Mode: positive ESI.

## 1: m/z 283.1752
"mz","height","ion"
"89.0598","100","C4H9O2+ (piece *CCOCCO)"
"133.0859","45","C6H13O3+ (piece *CCOCCOCCO)"
"177.1122","9","C8H17O4+ (piece *CCOCCOCCOCCO)"
ID: [M+H]+, C12H26O7, OCCOCCOCCOCCOCCOCCO, Hexaethylene glycol [level 2]. RT 171 s.

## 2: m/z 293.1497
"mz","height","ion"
"293.1506","100","precursor"
"275.1392","32","C15H19N2O3+ (loss of H2O)"
"261.1236","9","C14H17N2O3+ (loss of CH4O)"
"275.1031","8",""
"243.1128","7","C14H15N2O2+ (loss of CH6O2)"
"257.1292","4","C15H17N2O2+ (loss of 2 H2O)"
"249.1593","4","C14H21N2O2+ (loss of CO2)"
"247.1452","4",""
"247.1102","3",""
"233.1314","3",""
"231.1141","3",""
"233.0892","3",""
"229.1360","2",""
"257.0915","2",""
"231.1490","2","C14H19N2O+ (loss of CH2O3)"
"219.1159","2",""
"215.1198","2",""
"276.1253","2",""
ID: Composition C15H21N2O4+; not identified further. Estimated probability 1.00. RT 212 s.

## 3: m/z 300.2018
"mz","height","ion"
"89.0597","100","C4H9O2+ (piece *CCOCCO)"
"133.0858","61","C6H13O3+ (piece *CCOCCOCCO)"
"283.1751","48","C12H27O7+ (loss of NH3)"
"177.1121","19",""
"195.1226","4",""
"239.1488","3",""
ID: Hexaethylene glycol, OCCOCCOCCOCCOCCOCCO; C12H26O7, [M+NH4]+. No standard was run. Estimated probability 0.95. RT 173 s.
Chance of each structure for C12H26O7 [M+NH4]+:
  Hexaethylene glycol, OCCOCCOCCOCCOCCOCCO 95%
  other 5%

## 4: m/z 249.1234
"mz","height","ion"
"231.1127","100","C13H15N2O2+ (loss of H2O)"
"249.1233","58","precursor"
"147.0439","8","C9H7O2+"
"203.1179","8","C12H15N2O+ (loss of CH2O2)"
"216.0894","7",""
"188.0940","4",""
ID: Ion C13H17N2O3+, likely [M+H]+ of C13H16N2O3; structure open. Estimated probability 0.95. RT 181 s.

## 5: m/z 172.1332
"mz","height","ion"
"154.1226","100","C9H16NO+ (loss of H2O)"
"172.1331","58","precursor"
"137.0961","40","C9H13O+ (loss of H2O + NH3)"
"119.0855","8","C9H11+ (loss of 2 H2O + NH3)"
"95.0855","7","C7H11+ (loss of C2H7NO2)"
"155.1066","5","C9H15O2+ (loss of NH3)"
"109.1012","4","C8H13+ (loss of CH5NO2)"
ID: [M+H]+, C9H17NO2, NCC1(CC(=O)O)CCCCC1, gabapentin [level 2]. RT 174 s.

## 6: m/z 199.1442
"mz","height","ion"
"140.1069","100","C8H14NO+ (loss of C2H5NO)"
"199.1437","90","precursor"
"157.1335","39","C8H17N2O+ (loss of C2H2O)"
"181.0855","27",""
"95.0492","23","C6H7O+"
"135.0804","22",""
"153.0911","17","C9H13O2+ (loss of CH6N2)"
"86.0965","15","C5H12N+"
"139.0754","15","C8H11O2+ (loss of C2H8N2)"
"163.0753","15",""
"98.0601","13","C5H8NO+"
"126.0914","13","C7H12NO+ (loss of C3H7NO)"
"153.1383","12","C9H17N2+ (loss of CH2O2)"
"93.0699","11","C7H9+"
"139.0391","11",""
"125.0025","10",""
"135.0916","10",""
"107.0855","10","C8H11+ (loss of C2H8N2O2)"
ID: Composition C10H19N2O2+; not identified further. Estimated probability 1.00. RT 170 s.

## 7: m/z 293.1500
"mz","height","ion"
"293.1510","100","precursor"
"275.1394","16","C15H19N2O3+ (loss of H2O)"
"231.1492","10","C14H19N2O+ (loss of CH2O3)"
"275.1030","9",""
"249.1600","5","C14H21N2O2+ (loss of CO2)"
"247.1452","3",""
"231.1151","3",""
"247.1074","3","C13H15N2O3+ (loss of C2H6O)"
"203.1540","2","C13H19N2+ (loss of C2H2O4)"
"205.0979","2","C11H13N2O2+ (loss of C4H8O2)"
"257.1293","2",""
"257.0929","2",""
"177.0542","2","C10H9O3+"
"233.0956","2",""
"229.1005","2",""
"233.1297","1",""
"261.1236","1","C14H17N2O3+ (loss of CH4O)"
"276.1265","1",""
ID: Composition C15H21N2O4+; not identified further. Estimated probability 1.00. RT 175 s.

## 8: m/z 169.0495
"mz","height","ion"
"141.0544","100","C7H9O3+ (loss of CO)"
"169.0493","56","precursor"
"109.0284","30","C6H5O2+ (loss of C2H4O2)"
"126.0310","21","C6H6O3+•"
"109.0647","8",""
"81.0336","6","C5H5O+ (loss of C3H4O3)"
"111.0075","5","C5H3O3+ (loss of C3H6O)"
"111.0439","5","C6H7O2+ (loss of C2H2O2)"
"154.0259","4",""
"123.0803","3",""
ID: Ion C8H9O4+, likely [M+H]+ of C8H8O4; structure open. Estimated probability 0.84. RT 205 s.
Chance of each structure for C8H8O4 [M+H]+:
  2,6-Dimethoxyquinone, COC1=CC(=O)C=C(OC)C1=O 30%
  2,5-Dimethoxy-1,4-benzoquinone, COC1=CC(=O)C(OC)=CC1=O 17%
  4,5-dimethoxycyclohexa-3,5-diene-1,2-dione, COC1=CC(=O)C(=O)C=C1OC 9%
  3,5-dimethoxycyclohexa-3,5-diene-1,2-dione, COC1=CC(=O)C(=O)C(OC)=C1 5%
  other 39%

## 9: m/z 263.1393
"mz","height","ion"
"263.1398","100","precursor"
"245.1286","14","C14H17N2O2+ (loss of H2O)"
"245.0921","8",""
"227.1182","8","C14H15N2O+ (loss of 2 H2O)"
"217.1342","3","C13H17N2O+ (loss of CH2O2)"
"217.0991","3",""
"235.1079","2","C12H15N2O3+ (loss of C2H4)"
"246.1118","2","C14H16NO3+ (loss of NH3)"
"219.1485","2","C13H19N2O+ (loss of CO2)"
"219.1125","2","C12H15N2O2+ (loss of C2H4O)"
"203.0826","2",""
"163.0865","1","C9H11N2O+"
"221.0935","1",""
"203.1192","1",""
"231.1121","1","C13H15N2O2+ (loss of CH4O)"
"191.0813","1","C10H11N2O2+ (loss of C4H8O)"
"245.0557","1",""
"147.0439","1","C9H7O2+"
ID: Composition C14H19N2O3+; not identified further. Estimated probability 0.99. RT 177 s.

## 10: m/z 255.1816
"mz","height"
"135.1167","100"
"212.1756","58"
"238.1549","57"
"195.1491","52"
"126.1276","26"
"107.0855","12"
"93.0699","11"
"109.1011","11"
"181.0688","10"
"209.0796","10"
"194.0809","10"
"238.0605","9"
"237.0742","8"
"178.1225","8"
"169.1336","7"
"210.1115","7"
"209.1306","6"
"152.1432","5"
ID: No annotation. RT 188 s.

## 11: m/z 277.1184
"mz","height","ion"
"277.1193","100","precursor"
"259.1082","21","C14H15N2O3+ (loss of H2O)"
"231.1134","9","C13H15N2O2+ (loss of CH2O2)"
"215.1181","8","C13H15N2O+ (loss of CH2O3)"
"259.1451","5",""
"233.1280","4","C13H17N2O2+ (loss of CO2)"
"260.1280","4",""
"217.0970","4","C12H13N2O2+ (loss of C2H4O2)"
"259.0722","3",""
"263.0662","3",""
"137.0597","3","C8H9O2+"
"245.0922","3","C13H13N2O3+ (loss of CH4O)"
"125.0710","2","C6H9N2O+"
"249.1224","2","C13H17N2O3+ (loss of CO)"
"233.1664","2",""
"249.0861","2","C12H13N2O4+ (loss of C2H4)"
"191.0814","2","C10H11N2O2+ (loss of C4H6O2)"
"231.0804","2",""
ID: Composition C14H17N2O4+; not identified further. Estimated probability 0.99. RT 173 s.

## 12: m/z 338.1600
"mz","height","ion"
"338.1607","100","precursor"
"302.1387","22","C17H20NO4+ (loss of 2 H2O)"
"274.1437","15","C16H20NO3+ (loss of CH2O2 + H2O)"
"154.0498","14","C7H8NO3+"
"320.1512","7",""
"226.1227","7","C15H16NO+"
"180.0654","6","C9H10NO3+"
"168.0654","6","C8H10NO3+"
"256.0966","5","C15H14NO3+ (loss of C2H10O3)"
"247.0966","4","C14H15O4+ (loss of C3H9NO2)"
"278.1386","4","C15H20NO4+ (loss of C2H4O2)"
"243.1250","3","C15H17NO2+•"
"253.1098","3","C16H15NO2+•"
"149.0960","3","C10H13O+"
"142.0498","3","C6H8NO3+"
"228.1015","2","C14H14NO2+"
"182.0810","2","C9H12NO3+"
"320.1141","2",""
ID: Ion C17H24NO6+, likely [M+H]+ of C17H23NO6; structure open. Estimated probability 0.88. RT 215 s.

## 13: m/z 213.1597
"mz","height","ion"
"213.1593","100","precursor"
"135.1167","77","C10H15+ (loss of CH6N2O2)"
"195.1490","30","C11H19N2O+ (loss of H2O)"
"109.1012","16","C8H13+"
"107.0855","15","C8H11+"
"153.1272","14","C10H17O+ (loss of CH4N2O)"
"93.0698","12","C7H9+"
"135.0805","10",""
"195.1008","7",""
"87.0553","7","C3H7N2O+"
"177.0909","7",""
"149.0962","6","C10H13O+ (loss of CH8N2O)"
"153.0911","5","C9H13O2+ (loss of C2H8N2)"
"167.0698","5",""
"95.0855","5","C7H11+"
"121.0646","4","C8H9O+ (loss of C3H12N2O)"
"167.1061","4","C10H15O2+ (loss of CH6N2)"
"153.0547","4",""
ID: Composition C11H21N2O2+; not identified further. Estimated probability 0.99. RT 199 s.

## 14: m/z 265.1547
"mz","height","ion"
"265.1548","100","precursor"
"247.1443","62","C14H19N2O2+ (loss of H2O)"
"219.1498","17","C13H19N2O+ (loss of CH2O2)"
"177.0544","6","C10H9O3+ (loss of C4H12N2)"
"205.0988","3",""
"247.1083","2",""
ID: Composition C14H21N2O3+; not identified further. Estimated probability 1.00. RT 201 s.
Chance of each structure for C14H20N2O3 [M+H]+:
  CC(C)C(NC(=O)CNCc1ccccc1)C(=O)O 5%
  Phenylalanylvaline, CC(C)C(NC(=O)C(N)Cc1ccccc1)C(=O)O 4%
  Valylphenylalanine, CC(C)C(N)C(=O)NC(Cc1ccccc1)C(=O)O 4%
  other 87%

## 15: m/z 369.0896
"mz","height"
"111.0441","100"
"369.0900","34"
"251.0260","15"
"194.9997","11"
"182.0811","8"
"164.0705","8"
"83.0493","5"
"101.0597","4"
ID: Not annotated. RT 179 s.

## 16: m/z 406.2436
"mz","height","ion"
"236.1493","100","C10H22NO5+"
"374.2174","98","C18H32NO7+ (loss of CH4O)"
"406.2440","86","precursor"
"356.2068","19","C18H30NO6+ (loss of CH6O2)"
"388.2329","19","C19H34NO7+ (loss of H2O)"
"144.1019","12","C7H14NO2+"
"93.0699","7","C7H9+"
"139.0753","5","C8H11O2+"
"111.0804","3",""
ID: Best ion formula, uncertain: C19H36NO8+. Likely class: Fatty Acyls. Estimated probability 0.88. RT 215 s.

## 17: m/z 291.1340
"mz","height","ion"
"291.1338","100","precursor"
"274.1072","25","C15H16NO4+ (loss of NH3)"
"273.1231","21","C15H17N2O3+ (loss of H2O)"
"164.0705","10","C9H10NO2+"
"182.0810","7","C9H12NO3+"
"228.1019","5","C14H14NO2+ (loss of CH5NO2)"
"136.0756","5","C8H10NO+"
"110.0600","4","C6H8NO+"
"256.0965","2","C15H14NO3+ (loss of H2O + NH3)"
"218.1046","2",""
"229.1334","2","C14H17N2O+ (loss of CH2O3)"
"214.0863","2","C13H12NO2+ (loss of C2H7NO2)"
"120.0443","2","C7H6NO+"
"122.0599","2","C7H8NO+"
"245.1289","2","C14H17N2O2+ (loss of CH2O2)"
"231.1128","1","C13H15N2O2+ (loss of C2H4O2)"
"137.0596","1","C8H9O2+"
"227.1183","1","C14H15N2O+ (loss of CH2O2 + H2O)"
ID: Composition C15H19N2O4+; not identified further. Estimated probability 0.99. RT 188 s.

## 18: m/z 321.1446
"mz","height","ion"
"321.1454","100","precursor"
"289.1180","33","C15H17N2O4+ (loss of CH4O)"
"303.1342","20","C16H19N2O4+ (loss of H2O)"
"303.0975","12",""
"259.1805","12",""
"243.1138","8",""
"261.1230","8","C14H17N2O3+ (loss of C2H4O2)"
"275.1385","5","C15H19N2O3+ (loss of CH2O2)"
"271.1077","5","C15H15N2O3+ (loss of CH6O2)"
"245.1284","5","C14H17N2O2+ (loss of C2H4O3)"
"303.1713","4",""
"259.1446","4","C15H19N2O2+ (loss of CH2O3)"
"285.1223","3","C16H17N2O3+ (loss of 2 H2O)"
"277.1563","3",""
"231.1149","3",""
"275.1013","3",""
"304.1216","2",""
"285.0865","2",""
ID: Composition C16H21N2O5+; not identified further. Estimated probability 1.00. RT 202 s.

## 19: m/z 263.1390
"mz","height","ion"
"263.1394","100","precursor"
"245.1284","47","C14H17N2O2+ (loss of H2O)"
"231.1127","39","C13H15N2O2+ (loss of CH4O)"
"245.0919","8",""
"120.0807","6","C8H10N+"
"116.0705","6","C5H10NO2+"
"217.1347","5",""
"187.1229","4","C12H15N2+ (loss of C2H4O3)"
"203.1190","4",""
"217.0999","4",""
"245.0653","3",""
"246.1122","2","C14H16NO3+ (loss of NH3)"
"235.1068","2","C12H15N2O3+ (loss of C2H4)"
"219.0780","2",""
"202.1093","2",""
"233.0854","2",""
"230.1049","2",""
"219.1483","2",""
ID: Ion C14H19N2O3+, likely [M+H]+ of C14H18N2O3; structure open. Estimated probability 0.75. RT 196 s.

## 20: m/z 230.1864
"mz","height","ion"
"159.1491","100","C8H19N2O+ (loss of C3H5NO)"
"143.0814","95","C6H11N2O2+ (loss of C5H13N)"
"114.0549","95","C5H8NO2+"
"142.1225","65","C8H16NO+ (loss of C3H8N2O)"
"230.1864","56","precursor"
"88.1121","37","C5H14N+"
"201.1595","11","C10H21N2O2+ (loss of CH3N)"
"212.1759","9","C11H22N3O+ (loss of H2O)"
"141.1385","7","C8H17N2+ (loss of C3H7NO2)"
"89.0709","7","C3H9N2O+"
"183.1490","5","C10H19N2O+ (loss of CH5NO)"
"126.0548","5","C6H8NO2+"
"213.1594","5","C11H21N2O2+ (loss of NH3)"
"130.1225","3",""
ID: Ion C11H24N3O2+, likely [M+H]+ of C11H23N3O2; structure open. Estimated probability 0.99. RT 193 s.

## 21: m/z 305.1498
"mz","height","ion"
"305.1505","100","precursor"
"273.1231","41","C15H17N2O3+ (loss of CH4O)"
"245.1286","22","C14H17N2O2+ (loss of C2H4O2)"
"287.1390","11","C16H19N2O3+ (loss of H2O)"
"287.1027","8",""
"219.1127","6","C12H15N2O2+ (loss of C4H6O2)"
"220.1204","4","C12H16N2O2+•"
"255.1119","3","C15H15N2O2+ (loss of CH6O2)"
"261.1609","3",""
"243.1487","3","C15H19N2O+ (loss of CH2O3)"
"259.1453","2",""
"203.0824","2","C11H11N2O2+"
"259.1071","2","C14H15N2O3+ (loss of C2H6O)"
"243.1134","2","C14H15N2O2+ (loss of C2H6O2)"
"227.1190","2",""
"177.1022","2",""
"261.1222","1",""
"217.1346","1",""
ID: Composition C16H21N2O4+; not identified further. Estimated probability 0.99. RT 208 s.

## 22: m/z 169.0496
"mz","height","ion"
"141.0545","100","C7H9O3+ (loss of CO)"
"169.0494","54","precursor"
"109.0284","30","C6H5O2+ (loss of C2H4O2)"
"126.0310","20","C6H6O3+•"
"109.0647","6",""
"81.0336","6","C5H5O+ (loss of C3H4O3)"
"111.0076","5","C5H3O3+ (loss of C3H6O)"
"154.0260","4",""
"81.0700","4",""
"111.0439","4",""
ID: Ion C8H9O4+, likely [M+H]+ of C8H8O4; structure open. Estimated probability 0.84. RT 211 s.
Chance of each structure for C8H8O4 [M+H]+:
  2,6-Dimethoxyquinone, COC1=CC(=O)C=C(OC)C1=O 30%
  2,5-Dimethoxy-1,4-benzoquinone, COC1=CC(=O)C(OC)=CC1=O 17%
  4,5-dimethoxycyclohexa-3,5-diene-1,2-dione, COC1=CC(=O)C(=O)C=C1OC 9%
  3,5-dimethoxycyclohexa-3,5-diene-1,2-dione, COC1=CC(=O)C(=O)C(OC)=C1 5%
  other 39%

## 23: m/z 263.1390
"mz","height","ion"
"263.1396","100","precursor"
"245.1284","29","C14H17N2O2+ (loss of H2O)"
"245.0920","7",""
"217.1344","4","C13H17N2O+ (loss of CH2O2)"
"219.1483","3","C13H19N2O+ (loss of CO2)"
"217.0993","3",""
"231.0765","3",""
"203.1192","3",""
"246.1095","2",""
"231.1124","2","C13H15N2O2+ (loss of CH4O)"
"219.1131","2","C12H15N2O2+ (loss of C2H4O)"
"201.1388","2","C13H17N2+ (loss of CH2O3)"
"213.0654","1",""
"203.0838","1",""
"246.1352","1",""
"200.0992","1",""
"245.0545","1",""
"221.1286","1","C12H17N2O2+ (loss of C2H2O)"
ID: Composition C14H19N2O3+; not identified further. Estimated probability 0.99. RT 190 s.

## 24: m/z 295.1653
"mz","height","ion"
"295.1648","100","precursor"
"120.0807","35","C8H10N+"
"166.0862","21","C9H12NO2+"
"161.1073","13","C10H13N2+"
"121.0647","10","C8H9O+"
"249.0326","7",""
"84.0445","6","C4H6NO+"
"277.1176","5",""
"277.1540","5","C15H21N2O3+ (loss of H2O)"
"231.1145","4",""
"138.0912","3","C8H12NO+"
"158.0449","3","C6H8NO4+"
"186.0911","3","C12H12NO+"
"232.0970","3","C13H14NO3+ (loss of C2H9NO)"
"278.1027","3",""
"136.0755","3","C8H10NO+"
"210.1120","3","C11H16NO3+ (loss of C4H7NO)"
"130.0499","2","C5H8NO3+"
ID: Composition C15H23N2O4+; not identified further. Estimated probability 0.99. RT 190 s.

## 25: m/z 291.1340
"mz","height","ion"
"291.1346","100","precursor"
"273.1237","17","C15H17N2O3+ (loss of H2O)"
"245.1291","6","C14H17N2O2+ (loss of CH2O2)"
"273.0874","5",""
"231.1131","5","C13H15N2O2+ (loss of C2H4O2)"
"247.1433","5","C14H19N2O2+ (loss of CO2)"
"203.0817","3","C11H11N2O2+ (loss of C4H8O2)"
"259.1074","3","C14H15N2O3+ (loss of CH4O)"
"229.1329","3","C14H17N2O+ (loss of CH2O3)"
"274.1441","2",""
"273.1595","2",""
"274.1088","2",""
"255.1134","2","C15H15N2O2+ (loss of 2 H2O)"
"228.1020","2","C14H14NO2+ (loss of CH5NO2)"
"245.0949","2",""
"231.0790","1",""
"263.1381","1","C14H19N2O3+ (loss of CO)"
"256.0960","1","C15H14NO3+ (loss of H2O + NH3)"
ID: Composition C15H19N2O4+; not identified further. Estimated probability 0.98. RT 194 s.

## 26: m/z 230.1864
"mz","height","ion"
"159.1491","100","C8H19N2O+ (loss of C3H5NO)"
"114.0549","95","C5H8NO2+"
"143.0814","95","C6H11N2O2+ (loss of C5H13N)"
"142.1226","64","C8H16NO+ (loss of C3H8N2O)"
"230.1852","55","precursor"
"88.1121","36","C5H14N+"
"201.1595","12","C10H21N2O2+ (loss of CH3N)"
"212.1764","9","C11H22N3O+ (loss of H2O)"
"141.1385","7","C8H17N2+ (loss of C3H7NO2)"
"89.0709","6","C3H9N2O+"
"126.0548","5","C6H8NO2+"
"213.1595","5","C11H21N2O2+ (loss of NH3)"
"183.1492","4","C10H19N2O+ (loss of CH5NO)"
"130.1225","3",""
ID: Ion C11H24N3O2+, likely [M+H]+ of C11H23N3O2; structure open. Estimated probability 0.99. RT 187 s.

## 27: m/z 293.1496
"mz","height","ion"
"293.1508","100","precursor"
"147.0916","43","C9H11N2+"
"261.1234","20","C14H17N2O3+ (loss of CH4O)"
"275.1393","19","C15H19N2O3+ (loss of H2O)"
"243.1129","7","C14H15N2O2+ (loss of CH6O2)"
"275.1028","7",""
"233.1294","5",""
"247.1445","4","C14H19N2O2+ (loss of CH2O2)"
"219.0701","4",""
"231.1136","3","C13H15N2O2+ (loss of C2H6O2)"
"247.1070","3","C13H15N2O3+ (loss of C2H6O)"
"229.1360","2",""
"215.1198","2",""
"257.1291","2","C15H17N2O2+ (loss of 2 H2O)"
"276.1258","2",""
"147.0446","2","C9H7O2+"
"249.1224","2","C13H17N2O3+ (loss of C2H4O)"
"249.1607","2",""
ID: Composition C15H21N2O4+; not identified further. Estimated probability 0.98. RT 200 s.

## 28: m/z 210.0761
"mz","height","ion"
"192.0654","100","C10H10NO3+ (loss of H2O)"
"210.0759","52","precursor"
"162.0549","32","C9H8NO2+ (loss of CH4O2)"
"121.0283","16","C7H5O2+ (loss of C3H7NO2)"
"192.1008","6",""
"169.0494","4","C8H9O4+ (loss of C2H3N)"
"120.0443","3",""
ID: Ion C10H12NO4+, likely [M+H]+ of C10H11NO4; structure open. Estimated probability 0.77. RT 211 s.

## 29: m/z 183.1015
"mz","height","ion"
"125.0596","100","C7H9O2+ (loss of C3H6O)"
"165.0909","83","C10H13O2+ (loss of H2O)"
"99.0440","69","C5H7O2+ (loss of C5H8O)"
"137.0960","66","C9H13O+ (loss of CH2O2)"
"123.0803","58",""
"183.1008","49","precursor"
"97.0648","45","C6H9O+ (loss of C4H6O2)"
"93.0699","38","C7H9+ (loss of C3H6O3)"
"95.0855","34","C7H11+ (loss of C3H4O3)"
"147.0803","23","C10H11O+ (loss of 2 H2O)"
"155.1065","23","C9H15O2+ (loss of CO)"
"119.0855","21","C9H11+ (loss of CH2O2 + H2O)"
"165.0545","21",""
"109.1011","16","C8H13+ (loss of C2H2O3)"
"81.0700","14","C6H9+"
"127.0752","14","C7H11O2+ (loss of C3H4O)"
"141.0908","10","C8H13O2+ (loss of C2H2O)"
"95.0491","9","C6H7O+ (loss of C4H8O2)"
ID: Composition C10H15O3+; not identified further. Estimated probability 1.00. RT 190 s.

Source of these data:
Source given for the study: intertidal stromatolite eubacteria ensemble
Mass spectrometer: Q Exactive
Study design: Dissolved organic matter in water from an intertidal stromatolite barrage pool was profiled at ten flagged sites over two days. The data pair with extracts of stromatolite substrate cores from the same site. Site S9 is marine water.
Run details: extract: methanol (100%); setting: stromatolite barrage pool; method: C18 reverse phase, positive ESI, Q Exactive; site: S6; material: pool water (dissolved organic matter)
Project: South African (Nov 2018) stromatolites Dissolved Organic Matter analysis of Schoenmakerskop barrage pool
